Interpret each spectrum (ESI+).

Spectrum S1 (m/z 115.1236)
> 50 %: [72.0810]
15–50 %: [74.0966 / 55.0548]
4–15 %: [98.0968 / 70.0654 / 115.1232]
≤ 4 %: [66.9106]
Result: Ion C6H15N2+, likely [M+H]+ of C6H14N2; structure open. Confidence 0.97. RT 9.7 min.
Peak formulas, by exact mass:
  m/z 55.0548 C4H7+ (loss of C2H8N2)
  m/z 70.0654 C4H8N+ (loss of C2H7N)
  m/z 72.0810 C4H10N+ (loss of C2H5N)
  m/z 74.0966 C4H12N+ (loss of C2H3N)
  m/z 98.0968 C6H12N+ (loss of NH3)
  m/z 115.1232 precursor

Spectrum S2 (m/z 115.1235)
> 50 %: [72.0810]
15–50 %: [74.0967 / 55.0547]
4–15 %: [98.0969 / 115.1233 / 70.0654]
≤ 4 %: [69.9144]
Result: Ion C6H15N2+, likely [M+H]+ of C6H14N2; structure open. Confidence 0.97. RT 9.5 min.
Peak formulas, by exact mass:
  m/z 55.0547 C4H7+ (loss of C2H8N2)
  m/z 70.0654 C4H8N+ (loss of C2H7N)
  m/z 72.0810 C4H10N+ (loss of C2H5N)
  m/z 74.0967 C4H12N+ (loss of C2H3N)
  m/z 98.0969 C6H12N+ (loss of NH3)
  m/z 115.1233 precursor

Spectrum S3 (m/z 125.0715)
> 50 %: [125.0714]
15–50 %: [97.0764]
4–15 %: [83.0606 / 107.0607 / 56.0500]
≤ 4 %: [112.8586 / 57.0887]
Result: Ion C6H9N2O+, likely [M+H]+ of C6H8N2O; structure open. Confidence 0.96. RT 9.7 min.
Peak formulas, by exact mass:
  m/z 56.0500 C3H6N+ (loss of C3H3NO)
  m/z 83.0606 C4H7N2+ (loss of C2H2O)
  m/z 97.0764 C5H9N2+ (loss of CO)
  m/z 107.0607 C6H7N2+ (loss of H2O)
  m/z 125.0714 precursor

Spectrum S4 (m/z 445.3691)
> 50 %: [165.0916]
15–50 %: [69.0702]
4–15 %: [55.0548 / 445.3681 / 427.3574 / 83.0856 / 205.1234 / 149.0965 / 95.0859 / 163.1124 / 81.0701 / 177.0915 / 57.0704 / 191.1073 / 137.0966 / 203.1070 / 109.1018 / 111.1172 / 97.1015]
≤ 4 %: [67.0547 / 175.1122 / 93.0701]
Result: Composition C29H49O3+; not identified further. Confidence 1.00. RT 9.5 min.
Peak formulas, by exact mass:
  m/z 55.0548 C4H7+
  m/z 57.0704 C4H9+
  m/z 69.0702 C5H9+
  m/z 81.0701 C6H9+
  m/z 83.0856 C6H11+
  m/z 95.0859 C7H11+
  m/z 97.1015 C7H13+
  m/z 109.1018 C8H13+
  m/z 111.1172 C8H15+
  m/z 137.0966 C9H13O+
  m/z 149.0965 C10H13O+
  m/z 163.1124 C11H15O+
  m/z 165.0916 C10H13O2+
  m/z 177.0915 C11H13O2+
  m/z 191.1073 C12H15O2+
  m/z 203.1070 C13H15O2+
  m/z 205.1234 C13H17O2+
  m/z 427.3574 C29H47O2+ (loss of H2O)
  m/z 445.3681 precursor

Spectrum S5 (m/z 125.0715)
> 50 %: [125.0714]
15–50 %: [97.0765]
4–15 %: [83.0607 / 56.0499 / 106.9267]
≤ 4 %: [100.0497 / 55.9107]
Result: Ion C6H9N2O+, likely [M+H]+ of C6H8N2O; structure open. Confidence 0.93. RT 9.6 min.
Peak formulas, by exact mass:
  m/z 56.0499 C3H6N+ (loss of C3H3NO)
  m/z 83.0607 C4H7N2+ (loss of C2H2O)
  m/z 97.0765 C5H9N2+ (loss of CO)
  m/z 125.0714 precursor

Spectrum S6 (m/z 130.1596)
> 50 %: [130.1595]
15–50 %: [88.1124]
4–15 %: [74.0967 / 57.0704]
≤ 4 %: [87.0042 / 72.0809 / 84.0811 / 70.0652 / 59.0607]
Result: Composition C8H20N+; not identified further. Class: Organonitrogen compounds. Confidence 1.00. RT 9.6 min.
Peak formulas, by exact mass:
  m/z 57.0704 C4H9+ (loss of C4H11N)
  m/z 74.0967 C4H12N+ (loss of C4H8)
  m/z 88.1124 C5H14N+ (loss of C3H6)
  m/z 130.1595 precursor

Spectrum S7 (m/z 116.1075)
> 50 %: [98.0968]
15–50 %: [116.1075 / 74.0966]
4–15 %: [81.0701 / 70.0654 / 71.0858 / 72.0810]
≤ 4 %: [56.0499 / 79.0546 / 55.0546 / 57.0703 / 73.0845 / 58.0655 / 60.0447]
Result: Composition C6H14NO+; not identified further. Confidence 1.00. RT 9.7 min.
Peak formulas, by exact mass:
  m/z 70.0654 C4H8N+ (loss of C2H6O)
  m/z 71.0858 C5H11+ (loss of CH3NO)
  m/z 72.0810 C4H10N+ (loss of C2H4O)
  m/z 74.0966 C4H12N+ (loss of C2H2O)
  m/z 81.0701 C6H9+ (loss of H2O + NH3)
  m/z 98.0968 C6H12N+ (loss of H2O)
  m/z 116.1075 precursor

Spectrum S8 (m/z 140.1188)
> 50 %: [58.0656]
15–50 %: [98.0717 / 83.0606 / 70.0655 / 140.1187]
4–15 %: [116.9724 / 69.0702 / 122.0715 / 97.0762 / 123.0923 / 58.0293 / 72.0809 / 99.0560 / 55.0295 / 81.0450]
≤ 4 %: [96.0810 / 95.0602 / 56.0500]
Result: Ion C7H14N3+, likely [M+H]+ of C7H13N3; structure open. Confidence 0.96. RT 9.7 min.
Ranked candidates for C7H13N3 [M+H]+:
  Triazabicyclodecene, C1CN=C2NCCCN2C1, p=0.23
  something else, p=0.77
Peak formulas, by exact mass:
  m/z 55.0295 C2H3N2+ (loss of C5H11N)
  m/z 58.0656 C3H8N+ (loss of C4H6N2)
  m/z 69.0702 C5H9+ (loss of C2H5N3)
  m/z 70.0655 C4H8N+ (loss of C3H6N2)
  m/z 72.0809 C4H10N+ (loss of C3H4N2)
  m/z 81.0450 C4H5N2+ (loss of C3H9N)
  m/z 83.0606 C4H7N2+ (loss of C3H7N)
  m/z 97.0762 C5H9N2+ (loss of C2H5N)
  m/z 98.0717 C4H8N3+ (loss of C3H6)
  m/z 123.0923 C7H11N2+ (loss of NH3)
  m/z 140.1187 precursor

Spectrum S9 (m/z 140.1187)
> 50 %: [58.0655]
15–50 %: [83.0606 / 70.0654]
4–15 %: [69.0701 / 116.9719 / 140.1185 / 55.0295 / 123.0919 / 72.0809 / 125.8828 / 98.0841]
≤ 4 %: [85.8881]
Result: Ion C7H14N3+, likely [M+H]+ of C7H13N3; structure open. Confidence 0.95. RT 9.4 min.
Ranked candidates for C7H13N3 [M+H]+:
  Triazabicyclodecene, C1CN=C2NCCCN2C1, p=0.23
  something else, p=0.77
Peak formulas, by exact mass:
  m/z 55.0295 C2H3N2+ (loss of C5H11N)
  m/z 58.0655 C3H8N+ (loss of C4H6N2)
  m/z 69.0701 C5H9+ (loss of C2H5N3)
  m/z 70.0654 C4H8N+ (loss of C3H6N2)
  m/z 72.0809 C4H10N+ (loss of C3H4N2)
  m/z 83.0606 C4H7N2+ (loss of C3H7N)
  m/z 123.0919 C7H11N2+ (loss of NH3)
  m/z 140.1185 precursor

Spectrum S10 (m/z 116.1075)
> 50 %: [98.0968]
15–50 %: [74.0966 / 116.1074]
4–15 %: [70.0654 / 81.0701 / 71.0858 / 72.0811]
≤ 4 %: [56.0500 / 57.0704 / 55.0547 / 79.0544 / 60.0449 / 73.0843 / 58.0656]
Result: Composition C6H14NO+; not identified further. Confidence 1.00. RT 9.5 min.
Peak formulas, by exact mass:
  m/z 70.0654 C4H8N+ (loss of C2H6O)
  m/z 71.0858 C5H11+ (loss of CH3NO)
  m/z 72.0811 C4H10N+ (loss of C2H4O)
  m/z 74.0966 C4H12N+ (loss of C2H2O)
  m/z 81.0701 C6H9+ (loss of H2O + NH3)
  m/z 98.0968 C6H12N+ (loss of H2O)
  m/z 116.1074 precursor

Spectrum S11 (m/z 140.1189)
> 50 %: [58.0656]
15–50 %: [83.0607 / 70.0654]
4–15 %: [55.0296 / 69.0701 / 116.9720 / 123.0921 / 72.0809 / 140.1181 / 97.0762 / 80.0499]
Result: Ion C7H14N3+, likely [M+H]+ of C7H13N3; structure open. Confidence 0.95. RT 9.6 min.
Ranked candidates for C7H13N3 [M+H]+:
  Triazabicyclodecene, C1CN=C2NCCCN2C1, p=0.23
  something else, p=0.77
Peak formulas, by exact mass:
  m/z 55.0296 C2H3N2+ (loss of C5H11N)
  m/z 58.0656 C3H8N+ (loss of C4H6N2)
  m/z 69.0701 C5H9+ (loss of C2H5N3)
  m/z 70.0654 C4H8N+ (loss of C3H6N2)
  m/z 72.0809 C4H10N+ (loss of C3H4N2)
  m/z 80.0499 C5H6N+ (loss of C2H8N2)
  m/z 83.0607 C4H7N2+ (loss of C3H7N)
  m/z 97.0762 C5H9N2+ (loss of C2H5N)
  m/z 123.0921 C7H11N2+ (loss of NH3)
  m/z 140.1181 precursor

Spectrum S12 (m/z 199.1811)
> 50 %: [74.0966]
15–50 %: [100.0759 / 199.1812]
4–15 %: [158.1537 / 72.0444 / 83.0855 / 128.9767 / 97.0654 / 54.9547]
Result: Ion C11H23N2O+, likely [M+H]+ of C11H22N2O; structure open. Class: Organic carbonic acids and derivatives. Confidence 0.94. RT 9.4 min.
Ranked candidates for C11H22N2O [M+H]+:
  3-cyclohexyl-1,1-diethylurea, CCN(CC)C(=O)NC1CCCCC1, p=0.20
  something else, p=0.80
Peak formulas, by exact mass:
  m/z 72.0444 C3H6NO+ (loss of C8H17N)
  m/z 74.0966 C4H12N+ (loss of C7H11NO)
  m/z 83.0855 C6H11+ (loss of C5H12N2O)
  m/z 97.0654 C6H9O+ (loss of C5H14N2)
  m/z 100.0759 C5H10NO+ (loss of C6H13N)
  m/z 158.1537 C9H20NO+ (loss of C2H3N)
  m/z 199.1812 precursor

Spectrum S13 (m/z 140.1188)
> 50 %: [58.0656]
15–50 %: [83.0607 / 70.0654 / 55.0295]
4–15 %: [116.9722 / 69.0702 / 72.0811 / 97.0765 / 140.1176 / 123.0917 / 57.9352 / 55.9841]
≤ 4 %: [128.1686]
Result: Ion C7H14N3+, likely [M+H]+ of C7H13N3; structure open. Confidence 0.95. RT 9.5 min.
Ranked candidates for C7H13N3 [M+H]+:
  Triazabicyclodecene, C1CN=C2NCCCN2C1, p=0.23
  something else, p=0.77
Peak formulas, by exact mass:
  m/z 55.0295 C2H3N2+ (loss of C5H11N)
  m/z 58.0656 C3H8N+ (loss of C4H6N2)
  m/z 69.0702 C5H9+ (loss of C2H5N3)
  m/z 70.0654 C4H8N+ (loss of C3H6N2)
  m/z 72.0811 C4H10N+ (loss of C3H4N2)
  m/z 83.0607 C4H7N2+ (loss of C3H7N)
  m/z 97.0765 C5H9N2+ (loss of C2H5N)
  m/z 123.0917 C7H11N2+ (loss of NH3)
  m/z 140.1176 precursor

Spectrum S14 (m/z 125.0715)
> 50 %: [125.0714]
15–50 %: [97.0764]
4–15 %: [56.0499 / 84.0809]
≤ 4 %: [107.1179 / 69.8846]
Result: Ion C6H9N2O+, likely [M+H]+ of C6H8N2O; structure open. Confidence 0.98. RT 9.5 min.
Ranked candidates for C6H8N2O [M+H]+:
  4-ethyl-5-methylimidazol-2-one, CCC1=NC(=O)N=C1C, p=0.05
  1-ethenyl-3-methylimidazol-2-one, C=Cn1ccn(C)c1=O, p=0.05
  something else, p=0.90
Peak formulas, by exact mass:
  m/z 56.0499 C3H6N+ (loss of C3H3NO)
  m/z 97.0764 C5H9N2+ (loss of CO)
  m/z 125.0714 precursor

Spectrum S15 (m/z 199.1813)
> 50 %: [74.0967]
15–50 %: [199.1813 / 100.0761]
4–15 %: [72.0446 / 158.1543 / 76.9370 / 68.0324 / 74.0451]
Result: Ion C11H23N2O+, likely [M+H]+ of C11H22N2O; structure open. Class: Organic carbonic acids and derivatives. Confidence 0.93. RT 9.6 min.
Ranked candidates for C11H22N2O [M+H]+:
  3-cyclohexyl-1,1-diethylurea, CCN(CC)C(=O)NC1CCCCC1, p=0.20
  something else, p=0.80
Peak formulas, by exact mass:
  m/z 72.0446 C3H6NO+ (loss of C8H17N)
  m/z 74.0967 C4H12N+ (loss of C7H11NO)
  m/z 100.0761 C5H10NO+ (loss of C6H13N)
  m/z 158.1543 C9H20NO+ (loss of C2H3N)
  m/z 199.1813 precursor

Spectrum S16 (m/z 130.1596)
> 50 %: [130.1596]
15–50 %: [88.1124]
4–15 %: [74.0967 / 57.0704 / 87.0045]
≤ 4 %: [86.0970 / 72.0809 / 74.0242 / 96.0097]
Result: Composition C8H20N+; not identified further. Confidence 1.00. RT 9.4 min.
Peak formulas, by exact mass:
  m/z 57.0704 C4H9+ (loss of C4H11N)
  m/z 74.0967 C4H12N+ (loss of C4H8)
  m/z 88.1124 C5H14N+ (loss of C3H6)
  m/z 130.1596 precursor

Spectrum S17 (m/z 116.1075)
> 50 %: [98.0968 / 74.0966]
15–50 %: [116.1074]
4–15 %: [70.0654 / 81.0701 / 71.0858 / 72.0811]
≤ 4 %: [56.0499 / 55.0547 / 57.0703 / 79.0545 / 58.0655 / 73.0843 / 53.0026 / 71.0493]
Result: Composition C6H14NO+; not identified further. Confidence 1.00. RT 9.4 min.
Peak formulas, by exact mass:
  m/z 70.0654 C4H8N+ (loss of C2H6O)
  m/z 71.0858 C5H11+ (loss of CH3NO)
  m/z 72.0811 C4H10N+ (loss of C2H4O)
  m/z 74.0966 C4H12N+ (loss of C2H2O)
  m/z 81.0701 C6H9+ (loss of H2O + NH3)
  m/z 98.0968 C6H12N+ (loss of H2O)
  m/z 116.1074 precursor

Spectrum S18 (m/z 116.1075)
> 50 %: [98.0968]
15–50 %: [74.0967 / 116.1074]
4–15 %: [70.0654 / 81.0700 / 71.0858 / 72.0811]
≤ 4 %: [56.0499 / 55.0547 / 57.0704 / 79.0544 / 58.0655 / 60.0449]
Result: Composition C6H14NO+; not identified further. Confidence 1.00. RT 9.5 min.
Peak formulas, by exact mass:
  m/z 70.0654 C4H8N+ (loss of C2H6O)
  m/z 71.0858 C5H11+ (loss of CH3NO)
  m/z 72.0811 C4H10N+ (loss of C2H4O)
  m/z 74.0967 C4H12N+ (loss of C2H2O)
  m/z 81.0700 C6H9+ (loss of H2O + NH3)
  m/z 98.0968 C6H12N+ (loss of H2O)
  m/z 116.1074 precursor

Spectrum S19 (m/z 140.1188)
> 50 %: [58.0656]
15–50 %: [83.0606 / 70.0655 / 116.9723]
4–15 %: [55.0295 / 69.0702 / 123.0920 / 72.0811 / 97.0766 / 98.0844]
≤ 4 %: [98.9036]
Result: Ion C7H14N3+, likely [M+H]+ of C7H13N3; structure open. Confidence 0.95. RT 9.4 min.
Ranked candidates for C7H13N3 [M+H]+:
  Triazabicyclodecene, C1CN=C2NCCCN2C1, p=0.23
  something else, p=0.77
Peak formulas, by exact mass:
  m/z 55.0295 C2H3N2+ (loss of C5H11N)
  m/z 58.0656 C3H8N+ (loss of C4H6N2)
  m/z 69.0702 C5H9+ (loss of C2H5N3)
  m/z 70.0655 C4H8N+ (loss of C3H6N2)
  m/z 72.0811 C4H10N+ (loss of C3H4N2)
  m/z 83.0606 C4H7N2+ (loss of C3H7N)
  m/z 97.0766 C5H9N2+ (loss of C2H5N)
  m/z 123.0920 C7H11N2+ (loss of NH3)

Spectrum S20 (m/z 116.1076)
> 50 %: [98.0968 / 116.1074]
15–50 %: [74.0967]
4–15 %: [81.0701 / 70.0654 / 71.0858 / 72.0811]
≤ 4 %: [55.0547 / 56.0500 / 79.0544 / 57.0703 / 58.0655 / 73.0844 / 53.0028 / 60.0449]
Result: Composition C6H14NO+; not identified further. Confidence 1.00. RT 9.6 min.
Peak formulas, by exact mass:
  m/z 70.0654 C4H8N+ (loss of C2H6O)
  m/z 71.0858 C5H11+ (loss of CH3NO)
  m/z 72.0811 C4H10N+ (loss of C2H4O)
  m/z 74.0967 C4H12N+ (loss of C2H2O)
  m/z 81.0701 C6H9+ (loss of H2O + NH3)
  m/z 98.0968 C6H12N+ (loss of H2O)
  m/z 116.1074 precursor

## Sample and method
Organism or sample type: Mus musculus
Mass spectrometer: Q Exactive
Data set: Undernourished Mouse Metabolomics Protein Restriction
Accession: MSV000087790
